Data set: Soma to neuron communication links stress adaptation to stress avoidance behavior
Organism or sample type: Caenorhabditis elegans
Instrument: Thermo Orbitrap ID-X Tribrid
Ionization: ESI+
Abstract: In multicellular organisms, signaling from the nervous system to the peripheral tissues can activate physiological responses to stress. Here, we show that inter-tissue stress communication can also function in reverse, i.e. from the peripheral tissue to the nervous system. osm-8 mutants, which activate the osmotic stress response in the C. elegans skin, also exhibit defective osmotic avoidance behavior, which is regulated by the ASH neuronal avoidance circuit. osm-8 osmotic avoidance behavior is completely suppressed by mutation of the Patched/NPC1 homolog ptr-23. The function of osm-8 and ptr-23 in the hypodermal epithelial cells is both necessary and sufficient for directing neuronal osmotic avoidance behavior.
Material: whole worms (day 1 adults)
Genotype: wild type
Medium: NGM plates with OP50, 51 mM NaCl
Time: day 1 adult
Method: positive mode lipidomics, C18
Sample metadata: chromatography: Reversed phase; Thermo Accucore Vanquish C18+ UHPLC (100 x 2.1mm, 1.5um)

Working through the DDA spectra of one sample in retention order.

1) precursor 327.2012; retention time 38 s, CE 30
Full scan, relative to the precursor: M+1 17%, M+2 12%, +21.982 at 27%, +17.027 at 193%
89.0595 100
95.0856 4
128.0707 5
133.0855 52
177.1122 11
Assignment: Composition C14H31O8+; not identified further. Class: Organooxygen compounds.

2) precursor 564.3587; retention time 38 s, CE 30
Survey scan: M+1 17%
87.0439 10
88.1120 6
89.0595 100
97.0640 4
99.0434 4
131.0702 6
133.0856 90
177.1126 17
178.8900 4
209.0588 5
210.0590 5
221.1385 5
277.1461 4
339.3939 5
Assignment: Composition C24H54NO13+; not identified further. Class: Organooxygen compounds.

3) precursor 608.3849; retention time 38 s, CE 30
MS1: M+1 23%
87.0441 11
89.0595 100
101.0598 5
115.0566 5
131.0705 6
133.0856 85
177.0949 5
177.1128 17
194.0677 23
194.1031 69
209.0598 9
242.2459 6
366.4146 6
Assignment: [M+NH4]+ of C26H54O14: HO-PEG13-OH, OCCOCCOCCOCCOCCOCCOCCOCCOCCOCCOCCOCCOCCO. Class: Organooxygen compounds.
Possible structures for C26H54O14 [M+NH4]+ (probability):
  HO-PEG13-OH, OCCOCCOCCOCCOCCOCCOCCOCCOCCOCCOCCOCCOCCO 0.92
  none of these 0.08

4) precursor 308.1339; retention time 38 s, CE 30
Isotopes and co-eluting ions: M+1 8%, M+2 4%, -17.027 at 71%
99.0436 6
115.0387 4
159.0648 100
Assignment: Ion C12H22NO8+, likely [M+NH4]+ of C12H18O8; structure open.
Possible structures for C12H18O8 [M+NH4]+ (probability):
  2,3-diacetyloxypropyl 2-acetyloxypropanoate, CC(=O)OCC(COC(=O)C(C)OC(C)=O)OC(C)=O 0.11
  2-(3-acetyloxypropanoyloxy)ethyl 3-acetyloxypropanoate, CC(=O)OCCC(=O)OCCOC(=O)CCOC(C)=O 0.08
  CC(=O)OCC(COC(C)=O)OC(=O)C(C)OC(C)=O (in silico) 0.03
  5-(1,3-diacetyloxypropan-2-yloxy)-5-oxopentanoic acid, CC(=O)OCC(COC(C)=O)OC(=O)CCCC(=O)O 0.03
  none of these 0.75

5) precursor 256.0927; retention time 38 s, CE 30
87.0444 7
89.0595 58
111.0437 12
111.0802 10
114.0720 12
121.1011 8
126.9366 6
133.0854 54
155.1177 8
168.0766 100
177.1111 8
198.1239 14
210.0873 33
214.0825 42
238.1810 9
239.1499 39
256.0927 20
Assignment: Ion C10H14N3O5+, likely [M+H]+ of C10H13N3O5; structure open. Class: Carboxylic acids and derivatives.

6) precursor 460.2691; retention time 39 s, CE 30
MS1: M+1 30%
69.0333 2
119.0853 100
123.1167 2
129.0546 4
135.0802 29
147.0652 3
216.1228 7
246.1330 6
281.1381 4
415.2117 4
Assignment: Precursor ion composition C26H38NO6+; no structure assigned.

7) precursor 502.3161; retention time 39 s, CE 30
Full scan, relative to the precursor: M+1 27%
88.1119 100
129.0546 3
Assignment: Formula only (level 4): ion C29H44NO6+; adduct uncertain.

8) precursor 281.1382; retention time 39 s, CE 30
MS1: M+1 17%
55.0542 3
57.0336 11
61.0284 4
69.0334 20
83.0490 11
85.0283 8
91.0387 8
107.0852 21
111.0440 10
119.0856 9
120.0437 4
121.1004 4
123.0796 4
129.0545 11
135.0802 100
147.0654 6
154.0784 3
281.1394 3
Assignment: Composition C15H21O5+; not identified further.
Possible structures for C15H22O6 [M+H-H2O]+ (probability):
  Cc1ccc(C2OC(CO)C(O)C(C(O)CO)O2)cc1C 0.27
  Cc1ccc(C2OCC(O)C(C(O)C(O)CO)O2)cc1C 0.09
  Cc1ccc(C2OCC(O)C(C(O)C(O)CO)O2)c(C)c1 0.07
  none of these 0.57

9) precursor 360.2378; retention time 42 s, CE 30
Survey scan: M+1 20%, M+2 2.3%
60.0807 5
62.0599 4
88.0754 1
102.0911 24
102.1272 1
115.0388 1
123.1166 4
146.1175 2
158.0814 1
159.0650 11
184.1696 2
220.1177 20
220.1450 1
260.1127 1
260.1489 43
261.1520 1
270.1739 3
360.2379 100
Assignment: Ion C18H34NO6+, likely [M+H]+ of C18H33NO6; structure open. Class: Fatty Acyls.
Possible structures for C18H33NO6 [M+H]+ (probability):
  COC(=O)CCC(=O)OCCOCCN1C(C)(C)CC(O)CC1(C)C (in silico) 0.13
  COC(=O)CCC(=O)OC1CC(C)(C)N(OCC(C)(C)O)C(C)(C)C1 0.07
  none of these 0.80

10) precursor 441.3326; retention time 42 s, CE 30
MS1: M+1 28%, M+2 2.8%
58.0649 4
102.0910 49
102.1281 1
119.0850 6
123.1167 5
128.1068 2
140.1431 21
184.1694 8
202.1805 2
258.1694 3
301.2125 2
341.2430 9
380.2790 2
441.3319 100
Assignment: Ion C24H45N2O5+, likely [M+H]+ of C24H44N2O5; structure open. Class: Piperidines.
Possible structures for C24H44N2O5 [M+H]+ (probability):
  CC1(C)CC(OC(=O)CCC(=O)OC2CC(C)(C)N(CCO)C(C)(C)C2)CC(C)(C)N1 (in silico) 0.12
  none of these 0.88

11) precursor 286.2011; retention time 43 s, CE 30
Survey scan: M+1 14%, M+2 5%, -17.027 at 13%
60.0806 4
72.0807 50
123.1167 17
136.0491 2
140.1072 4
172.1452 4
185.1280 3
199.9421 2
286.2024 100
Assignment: Composition C15H28NO4+; not identified further. Class: Fatty Acyls.

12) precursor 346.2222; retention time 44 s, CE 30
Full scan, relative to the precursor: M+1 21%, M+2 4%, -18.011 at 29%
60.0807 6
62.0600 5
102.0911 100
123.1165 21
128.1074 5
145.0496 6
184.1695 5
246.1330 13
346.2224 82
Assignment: Ion C17H32NO6+, likely [M+H]+ of C17H31NO6; structure open.
Possible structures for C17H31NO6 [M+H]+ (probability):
  CC1(C)CC(OC(=O)CCC(=O)OCCO)CC(C)(C)N1CCO (in silico) 0.16
  CC1(C)CC(OCCOC(=O)CCC(=O)O)CC(C)(C)N1CCO (in silico) 0.05
  none of these 0.79

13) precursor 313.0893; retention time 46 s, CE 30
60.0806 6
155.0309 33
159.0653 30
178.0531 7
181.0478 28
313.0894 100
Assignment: Ion C12H18NaO8+, likely [M+Na]+ of C12H18O8; structure open.
Possible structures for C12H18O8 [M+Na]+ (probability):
  COC(=O)CCC(=O)OCCOC(=O)CCC(=O)OC 0.16
  2-(2-acetyloxypropanoyloxy)ethyl 2-acetyloxypropanoate, CC(=O)OC(C)C(=O)OCCOC(=O)C(C)OC(C)=O 0.14
  5-[2-(4-carboxybutanoyloxy)ethoxy]-5-oxopentanoic acid, O=C(O)CCCC(=O)OCCOC(=O)CCCC(=O)O 0.07
  2,3-diacetyloxypropyl 2-acetyloxypropanoate, CC(=O)OCC(COC(=O)C(C)OC(C)=O)OC(C)=O 0.04
  none of these 0.59

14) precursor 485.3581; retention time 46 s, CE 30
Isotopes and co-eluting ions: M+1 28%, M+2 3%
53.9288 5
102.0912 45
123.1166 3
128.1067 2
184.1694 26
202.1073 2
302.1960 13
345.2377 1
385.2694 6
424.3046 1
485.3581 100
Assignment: Composition C26H49N2O6+; not identified further. Class: Piperidines.

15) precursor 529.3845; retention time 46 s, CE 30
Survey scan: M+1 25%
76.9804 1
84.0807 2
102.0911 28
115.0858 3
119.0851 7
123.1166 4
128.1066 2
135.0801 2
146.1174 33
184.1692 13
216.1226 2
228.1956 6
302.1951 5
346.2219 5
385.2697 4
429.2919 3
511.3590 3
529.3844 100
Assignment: Composition C28H53N2O7+; not identified further.

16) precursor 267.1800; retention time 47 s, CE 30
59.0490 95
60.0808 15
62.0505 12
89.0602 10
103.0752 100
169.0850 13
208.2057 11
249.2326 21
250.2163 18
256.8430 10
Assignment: Ion C12H27O6+, likely [M+H]+ of C12H26O6; structure open. Class: Organooxygen compounds.
Possible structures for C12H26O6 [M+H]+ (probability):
  2,5,8,11,14,17-Hexaoxaoctadecane, COCCOCCOCCOCCOCCOC 0.30
  none of these 0.70

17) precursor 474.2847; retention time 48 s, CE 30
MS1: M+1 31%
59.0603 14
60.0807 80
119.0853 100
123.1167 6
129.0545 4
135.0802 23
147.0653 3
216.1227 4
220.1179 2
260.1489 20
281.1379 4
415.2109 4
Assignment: Formula only (level 4): ion C27H40NO6+; adduct uncertain.

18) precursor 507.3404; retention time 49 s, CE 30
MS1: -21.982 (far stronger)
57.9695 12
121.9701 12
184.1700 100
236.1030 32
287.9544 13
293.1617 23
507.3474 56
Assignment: Unassigned.

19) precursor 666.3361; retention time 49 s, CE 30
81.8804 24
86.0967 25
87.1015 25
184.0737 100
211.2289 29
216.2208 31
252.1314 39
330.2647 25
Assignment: No annotation.

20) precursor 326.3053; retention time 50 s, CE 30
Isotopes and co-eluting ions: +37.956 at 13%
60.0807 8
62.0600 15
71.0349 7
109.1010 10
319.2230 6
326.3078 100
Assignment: [M+H]+ of NAE 18:1, C20H39NO2 (rule-based lipid annotation).

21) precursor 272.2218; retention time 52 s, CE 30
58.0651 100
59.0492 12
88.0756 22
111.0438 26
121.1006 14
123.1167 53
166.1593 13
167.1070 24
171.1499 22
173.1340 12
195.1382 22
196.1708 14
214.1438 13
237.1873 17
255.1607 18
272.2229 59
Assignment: Composition C15H30NO3+; not identified further.

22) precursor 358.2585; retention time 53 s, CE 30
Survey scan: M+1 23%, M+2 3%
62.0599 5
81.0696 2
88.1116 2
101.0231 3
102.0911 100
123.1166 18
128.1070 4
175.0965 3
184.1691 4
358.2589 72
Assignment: Best ion formula, uncertain: C19H36NO5+.
Possible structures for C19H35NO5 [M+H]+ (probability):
  CCCCOC(=O)CCC(=O)OC1CC(C)(C)N(CCO)C(C)(C)C1 (in silico) 0.12
  none of these 0.88

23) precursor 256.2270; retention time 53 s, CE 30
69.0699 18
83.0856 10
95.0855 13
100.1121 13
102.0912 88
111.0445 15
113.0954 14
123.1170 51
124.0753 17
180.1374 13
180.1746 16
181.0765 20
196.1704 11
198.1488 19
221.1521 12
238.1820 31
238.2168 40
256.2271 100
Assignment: Composition C15H30NO2+; not identified further.

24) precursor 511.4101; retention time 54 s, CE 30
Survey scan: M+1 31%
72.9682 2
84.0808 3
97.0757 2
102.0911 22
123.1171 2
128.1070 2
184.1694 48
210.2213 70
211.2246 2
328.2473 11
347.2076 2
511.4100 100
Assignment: Precursor ion composition C29H55N2O5+; no structure assigned.

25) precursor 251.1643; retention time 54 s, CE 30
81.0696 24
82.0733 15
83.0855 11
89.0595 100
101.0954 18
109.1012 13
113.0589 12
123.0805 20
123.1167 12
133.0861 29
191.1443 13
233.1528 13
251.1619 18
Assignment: Ion C15H23O3+, likely [M+H]+ of C15H22O3; structure open.

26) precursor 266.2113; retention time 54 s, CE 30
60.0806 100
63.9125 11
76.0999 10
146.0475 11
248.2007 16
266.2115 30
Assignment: Composition C16H28NO2+; not identified further.

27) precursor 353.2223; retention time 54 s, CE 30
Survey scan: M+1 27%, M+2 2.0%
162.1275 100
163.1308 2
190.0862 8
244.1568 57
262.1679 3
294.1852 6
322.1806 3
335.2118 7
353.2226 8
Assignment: Composition C22H29N2O2+; not identified further. Class: Oxazinanes.

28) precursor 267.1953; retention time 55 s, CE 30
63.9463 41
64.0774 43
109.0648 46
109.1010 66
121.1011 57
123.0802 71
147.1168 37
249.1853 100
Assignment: Composition C16H27O3+; not identified further.
Possible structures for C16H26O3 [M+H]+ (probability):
  3,4-Dimethyl-5-propyl-2-furanheptanoic acid, CCCc1oc(CCCCCCC(=O)O)c(C)c1C 0.21
  11-(3-oxocyclopenten-1-yl)undecanoic acid, O=C(O)CCCCCCCCCCC1=CC(=O)CC1 0.07
  9-(5-propylfuran-2-yl)nonanoic acid, CCCc1ccc(CCCCCCCCC(=O)O)o1 0.06
  9-(5-ethyl-3-methylfuran-2-yl)nonanoic acid, CCc1cc(C)c(CCCCCCCCC(=O)O)o1 0.05
  none of these 0.61

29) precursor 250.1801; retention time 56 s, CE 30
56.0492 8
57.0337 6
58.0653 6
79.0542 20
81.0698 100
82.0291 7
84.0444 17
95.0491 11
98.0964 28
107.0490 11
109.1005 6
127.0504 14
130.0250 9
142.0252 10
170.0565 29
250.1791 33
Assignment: Ion C15H24NO2+, likely [M+H]+ of C15H23NO2; structure open. Class: Phenol ethers.
